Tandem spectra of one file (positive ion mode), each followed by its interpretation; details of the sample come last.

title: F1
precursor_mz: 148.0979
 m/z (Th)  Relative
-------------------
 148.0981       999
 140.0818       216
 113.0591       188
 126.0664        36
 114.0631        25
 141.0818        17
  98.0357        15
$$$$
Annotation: Unassigned. RT 118 s.

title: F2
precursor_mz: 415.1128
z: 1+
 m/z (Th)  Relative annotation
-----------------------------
 208.0601       999 C10H10NO4+
 162.0547       853 C9H8NO2+
 190.0487       201
 209.0633        81
 163.0580        68
 144.0435        52 C9H6NO+
$$$$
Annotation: The ion is C20H19N2O8+. RT 130 s.

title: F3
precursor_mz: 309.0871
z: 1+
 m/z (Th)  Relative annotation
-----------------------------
 309.0871       999 precursor
 263.0807       772 C16H11N2O2+
 281.0955       333
 205.0764       142 C14H9N2+
 206.0841       112 C14H10N2+•
 264.0821        98
 207.0987        59
 287.1722        57
 171.1180        48
 267.0988        46
 291.1916        45
  80.0497        44  C5H6N+
 181.0168        43
 217.0778        43
 180.0798        42 C13H10N+
 234.0800        41
 281.0549        41 C15H9N2O4+
 282.0899        40
 291.0721        40
 232.1122        39
 307.2469        39
 136.0726        38
 253.0927        38
 208.0721        36
 232.0577        36
 238.1171        35
 285.1003        35
 197.1048        34
 303.2148        34
 307.1513        34
 177.0866        33
 300.1490        33
  79.0566        32
 217.9950        32
 301.1416        32
  81.0694        31
$$$$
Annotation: Likely formula C17H12N2O4 ([M+H]+, ion C17H13N2O4+). RT 242 s.
Candidates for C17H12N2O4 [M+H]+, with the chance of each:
- Flazin, O=C(O)c1cc2c([nH]c3ccccc32)c(-c2ccc(CO)o2)n1 (0.47)
- other (0.53)

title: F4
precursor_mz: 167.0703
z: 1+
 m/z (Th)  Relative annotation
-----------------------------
 121.0650       999  C8H9O+
 149.0594       785 C9H9O2+
 107.0499       132  C7H7O+
 122.0677       100
 167.0716        89 precursor
 120.0808        58
  84.9603        47
 150.0610        42
$$$$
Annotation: Likely formula C9H10O3 ([M+H]+, ion C9H11O3+). RT 164 s.
Candidates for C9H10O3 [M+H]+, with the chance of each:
- 3-(3-Hydroxyphenyl)propionic acid, O=C(O)CCc1cccc(O)c1 (0.37)
- 3-(2-hydroxyphenyl)propanoate, O=C(O)CCc1ccccc1O (0.18)
- 3-Methoxyphenylacetic acid, COc1cccc(CC(=O)O)c1 (0.09)
- COc1cccc(O)c1C(C)=O (0.04)
- 3-phenyllactic acid, O=C(O)C(O)Cc1ccccc1 (0.03)
- other (0.29)

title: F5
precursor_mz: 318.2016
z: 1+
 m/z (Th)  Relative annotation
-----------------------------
 159.1132       999 C7H15N2O2+
 187.1074       738 C8H15N2O3+
  86.0971       265 C5H12N+
 173.1288       179 C8H17N2O2+
 188.1095       126
 132.1030       120
 171.1143       115
 318.1999       108 precursor
 160.1162       106
 120.0791        91
 227.1712        87
 116.0714        83 C5H10NO2+
 131.0807        80 C5H11N2O2+
 316.6961        77
  84.0827        72
 171.1498        68 C9H19N2O+
 157.1355        64
 114.0653        63 C4H8N3O+
 316.1799        56
 175.1234        54 C11H15N2+
 201.1237        53 C9H17N2O3+
 136.0764        53 C8H10NO+
 116.0488        51  C8H6N+
 199.1476        49
 114.0931        49
 147.1134        48 C6H15N2O2+
 110.0726        46
 102.0559        44
 129.1042        44
 231.1690        44
 301.1929        44
 199.1846        41
$$$$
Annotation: Likely formula C14H27N3O5 ([M+H]+, ion C14H28N3O5+). Likely class: Carboxylic acids and derivatives. RT 134 s.
Candidates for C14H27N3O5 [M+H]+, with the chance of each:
- Ser-Val-Ile, CCC(C)C(NC(=O)C(NC(=O)C(N)CO)C(C)C)C(=O)O (0.12)
- Ser-Val-Leu, CC(C)CC(NC(=O)C(NC(=O)C(N)CO)C(C)C)C(=O)O (0.06)
- other (0.82)

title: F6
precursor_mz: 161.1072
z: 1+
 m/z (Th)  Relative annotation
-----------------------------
 144.0807       999 C10H10N+
 145.0824       158
 161.1096       113
$$$$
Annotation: Likely formula C10H12N2 ([M+H]+, ion C10H13N2+). Likely class: Indoles and derivatives. RT 120 s.
Candidates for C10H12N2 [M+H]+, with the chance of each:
- Tryptamine, NCCc1c[nH]c2ccccc12 (0.44)
- other (0.56)

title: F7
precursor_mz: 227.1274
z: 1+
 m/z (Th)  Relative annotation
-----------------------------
 227.1269       999 precursor
 209.1173       843 C12H17O3+
 191.1065       390 C12H15O2+
 149.0961       266 C10H13O+
  85.0657       255  C5H9O+
 131.0854       181 C10H11+
 167.1048       172
 145.1016       125 C11H13+
 163.1112       102 C11H15O+
 121.1007        65  C9H13+
 210.1211        64
 119.0865        49
 192.1090        42
 173.0959        42 C12H13O+
 165.0913        37 C10H13O2+
$$$$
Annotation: [M+H]+ of C12H18O4. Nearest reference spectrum 12-hydroxyjasmonic acid, OCCC=CCC1C(=O)CCC1CC(=O)O; the fit is partial, so an isomer is as likely. Class: Fatty Acyls. RT 159 s.

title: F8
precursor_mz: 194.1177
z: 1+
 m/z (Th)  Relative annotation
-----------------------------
 120.0805       999 C8H10N+
 133.1015       670 C10H13+
 194.1177       651 precursor
 175.1093       113
 131.0862       104 C10H11+
 157.0971        90
 121.0822        72
  91.0555        59
 148.0620        58
 135.1005        44
 147.0598        42
 171.1249        40
$$$$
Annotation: Likely formula C11H15NO2 ([M+H]+, ion C11H16NO2+). RT 155 s.

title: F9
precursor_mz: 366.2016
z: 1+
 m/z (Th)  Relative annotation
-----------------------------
 173.1288       999 C8H17N2O2+
 201.1239       775 C9H17N2O3+
  86.0966       598 C5H12N+
 130.0671       285
 364.1916       260
 319.1481       210
 174.0940       177
 243.1327       177 C11H19N2O4+
 159.0916       166 C10H11N2+
 278.1755       166 C16H24NO3+
 143.0921       155
 305.2069       155
 166.0803       144
 269.1230       136
 129.0975       133
 276.1339       133 C14H18N3O3+
 120.0781       130
 347.1077       130
 225.0718       127
 288.1382       127
 347.1937       127
 163.0460       125
 207.0990       125
 321.1972       122
 234.1631       119
 258.0794       119
 111.0845       111
 110.0706       108 C5H8N3+
 226.0734       108
 339.1349       108
 348.1921       108 C18H26N3O4+
 244.0994       105
 156.0774       102 C6H10N3O2+
 346.0668       102
 110.1044       100
 139.0770       100
$$$$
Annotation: The ion is C18H28N3O5+. RT 182 s.
Candidates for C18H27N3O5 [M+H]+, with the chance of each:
- Ser-Leu-Phe, CC(C)CC(NC(=O)C(N)CO)C(=O)NC(Cc1ccccc1)C(=O)O (0.15)
- Ser-Ile-Phe, CCC(C)C(NC(=O)C(N)CO)C(=O)NC(Cc1ccccc1)C(=O)O (0.13)
- Leu-Ser-Phe, CC(C)CC(N)C(=O)NC(CO)C(=O)NC(Cc1ccccc1)C(=O)O (0.11)
- Thr-Val-Phe, CC(C)C(NC(=O)C(N)C(C)O)C(=O)NC(Cc1ccccc1)C(=O)O (0.04)
- other (0.57)

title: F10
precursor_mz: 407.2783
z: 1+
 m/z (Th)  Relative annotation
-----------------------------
 389.2685       999 C24H37O4+
 371.2566       787 C24H35O3+
 407.2785       425 precursor
 353.2474       318 C24H33O2+
 390.2717       243
 372.2595       201
 213.1633       185 C16H21+
 325.2509       140 C23H33O+
 227.1414       110
 354.2481       109
 343.2614        97 C23H35O2+
 231.1741        80 C16H23O+
 335.2340        75
 199.1472        74 C15H19+
 209.1293        60
 171.1119        58
 107.0858        53  C8H11+
 307.2420        49 C23H31+
 157.1005        48 C12H13+
 259.1675        46
 391.2651        42
$$$$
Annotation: C24H38O5, [M+H]+: 3-alpha-7-beta-12-keto or an isomer (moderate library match). C1(O)CC2CC(O)CCC2(C)C2CC(=O)C3(C)C(C(C)CCC(=O)O)CCC3C12. RT 278 s.

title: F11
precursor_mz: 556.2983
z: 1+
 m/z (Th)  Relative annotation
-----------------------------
 213.1228       999 C10H17N2O3+
 344.1800       131 C15H26N3O6+
 556.2958       122 precursor
 554.2499       114
 227.1024       107 C10H15N2O4+
 553.7537       105
 214.1257        94
 230.1138        81 C9H16N3O4+
 326.1741        74
 187.1059        63
 116.0721        60
 553.2622        52
 553.2267        46
 209.0947        45
 200.1385        41 C9H18N3O2+
 345.1798        40 C19H25N2O4+
$$$$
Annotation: Likely formula C25H41N5O9 ([M+H]+, ion C25H42N5O9+). RT 142 s.
Candidates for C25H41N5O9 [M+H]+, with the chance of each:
- CC(=O)NC(C(=O)NC(C(=O)NC(C(=O)N1CCCC1C(=O)N1CCCC1C(=O)O)C(C)C)C(C)O)C(C)O (in silico) (0.21)
- other (0.79)

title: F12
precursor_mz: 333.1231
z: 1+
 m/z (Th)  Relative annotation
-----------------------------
 333.1223       999 precursor
 317.0922       435 C19H13N2O3+
 318.1008       105 C19H14N2O3+•
 120.0800        56 C8H10N+
 288.0857        56
 289.0993        53
  86.0977        50
 197.0721        45
 136.0741        31
 259.0893        25
 173.1298        25
 225.0764        24
 331.1670        21
 331.2597        21
 201.1224        20
 261.1014        19 C17H13N2O+
 225.1217        19
 228.1714        19
 147.1163        19
 285.1347        19
 331.2205        18
 176.0988        18
 206.1244        18
 264.0791        18
 301.0925        18
$$$$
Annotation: Likely formula C20H16N2O3 ([M+H]+, ion C20H17N2O3+). RT 171 s.
Candidates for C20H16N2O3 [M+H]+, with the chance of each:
- COc1ccc(-n2cc3c(=O)nccc-3c3ccccc32)cc1OC (0.14)
- other (0.86)

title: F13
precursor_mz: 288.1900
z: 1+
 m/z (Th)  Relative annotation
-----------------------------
 171.1125       999 C8H15N2O2+
 143.1178       608 C7H15N2O+
 288.1901       360 precursor
  84.0815       213 C5H10N+
  86.0963       204 C5H12N+
 120.0824       182
 201.1236       160 C9H17N2O3+
 118.0863       155 C5H12NO2+
 136.0765       141 C8H10NO+
 189.1249       131
 159.0750       107
 272.1645       104
 147.1129       104 C6H15N2O2+
 248.1611        93 C10H22N3O4+
 172.1144        91
 116.0719        89
 217.1525        87
 129.1003        82
 183.1099        79
 127.0865        74 C6H11N2O+
 244.1240        69
 186.1177        67
 217.0984        67
 130.0876        66
 110.0726        64
 229.1242        64
 175.1160        61
 274.1500        61
 171.1480        61
 244.1630        61
 159.1121        60 C7H15N2O2+
 173.0933        60
 144.1209        57
 101.0727        55
 245.1472        51
 254.1419        51
$$$$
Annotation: Likely formula C13H25N3O4 ([M+H]+, ion C13H26N3O4+). RT 115 s.
Candidates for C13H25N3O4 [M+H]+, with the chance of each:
- Gly-Leu-Val, CC(C)CC(NC(=O)CN)C(=O)NC(C(=O)O)C(C)C (0.06)
- Gly-Ile-Val, CCC(C)C(NC(=O)CN)C(=O)NC(C(=O)O)C(C)C (0.04)
- other (0.90)

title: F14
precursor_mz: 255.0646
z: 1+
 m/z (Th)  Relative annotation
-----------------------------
 255.0643       999 precursor
 199.0744        52 C13H11O2+
 123.0443        38 C7H7O2+
 163.0391        35 C9H7O3+
 227.0700        30 C14H11O3+
 137.0229        24 C7H5O3+
 181.0639        23 C13H9O+
 200.0778        11
 237.0549        10 C15H9O3+
 182.0690         8
 228.0740         7
 152.0624         6 C12H8+•
 153.0693         6  C12H9+
 107.0507         6
 135.0424         5
$$$$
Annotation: Likely formula C15H10O4 ([M+H]+, ion C15H11O4+). RT 225 s.
Candidates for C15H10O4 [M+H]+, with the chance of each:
- Hispidol, O=C1C(=Cc2ccc(O)cc2)Oc2cc(O)ccc21 (0.21)
- Daidzein, O=c1c(-c2ccc(O)cc2)coc2cc(O)ccc12 (0.06)
- other (0.73)

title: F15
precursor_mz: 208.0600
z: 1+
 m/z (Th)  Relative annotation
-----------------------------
 162.0546       999 C9H8NO2+
 208.0598       480 precursor
 190.0495       392 C10H8NO3+
 163.0583        92
$$$$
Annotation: The ion is C10H10NO4+. RT 130 s.

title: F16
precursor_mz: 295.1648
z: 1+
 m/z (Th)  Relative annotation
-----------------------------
 136.0758       999 C8H10NO+
 295.1654       572 precursor
  86.0987        89
 119.0485        82  C8H7O+
 137.0798        71
$$$$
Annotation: Level 2: H-Tyr-Leu-OH | C15H22N2O4 | [M+H]+ | CC(C)CC(NC(=O)C(N)Cc1ccc(O)cc1)C(=O)O The spectrum does not separate it from H-Tyr-Ile-OH (CCC(C)C(NC(=O)C(N)Cc1ccc(O)cc1)C(=O)O). Class: Organic acids and derivatives > Carboxylic acids and derivatives. RT 133 s.

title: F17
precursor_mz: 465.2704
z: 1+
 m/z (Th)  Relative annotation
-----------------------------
 334.1752       999 C17H24N3O4+
 231.1689       932
 235.1068       674 C12H15N2O3+
 136.0761       649 C8H10NO+
 207.1121       622 C11H15N2O2+
 465.2705       518 precursor
 335.1771       171
 236.1090       121
 463.2626        92
  86.0965        82 C5H12N+
 232.1722        71
 208.1165        57
 235.1401        55 C8H19N4O4+
 289.1560        48
 120.0805        47 C8H10N+
 185.1668        47
 137.0783        46
 263.1391        46 C14H19N2O3+
 447.2594        45 C23H35N4O5+
 119.0493        41  C8H7O+
$$$$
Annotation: Likely formula C23H36N4O6 ([M+H]+, ion C23H37N4O6+). RT 172 s.

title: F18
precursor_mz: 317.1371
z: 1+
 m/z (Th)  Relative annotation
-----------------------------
 281.1165       999 C18H17O3+
 133.0650       351  C9H9O+
 282.1174       147
 205.0838        98
 187.0732        86
 263.1065        86 C18H15O2+
 239.1055        84 C16H15O2+
 315.1937        81
 161.0594        74 C10H9O2+
 145.0653        67 C10H9O+
 107.0489        66  C7H7O+
 179.0685        54
 159.0805        45 C11H11O+
$$$$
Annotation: Likely formula C18H20O5 ([M+H]+, ion C18H21O5+). RT 198 s.

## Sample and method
Species: Mus musculus
Acquired on: maXis
Preparation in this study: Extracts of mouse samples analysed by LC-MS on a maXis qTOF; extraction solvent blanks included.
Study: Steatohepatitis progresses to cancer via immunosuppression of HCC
Keywords: HCC, NAFLD, NASH
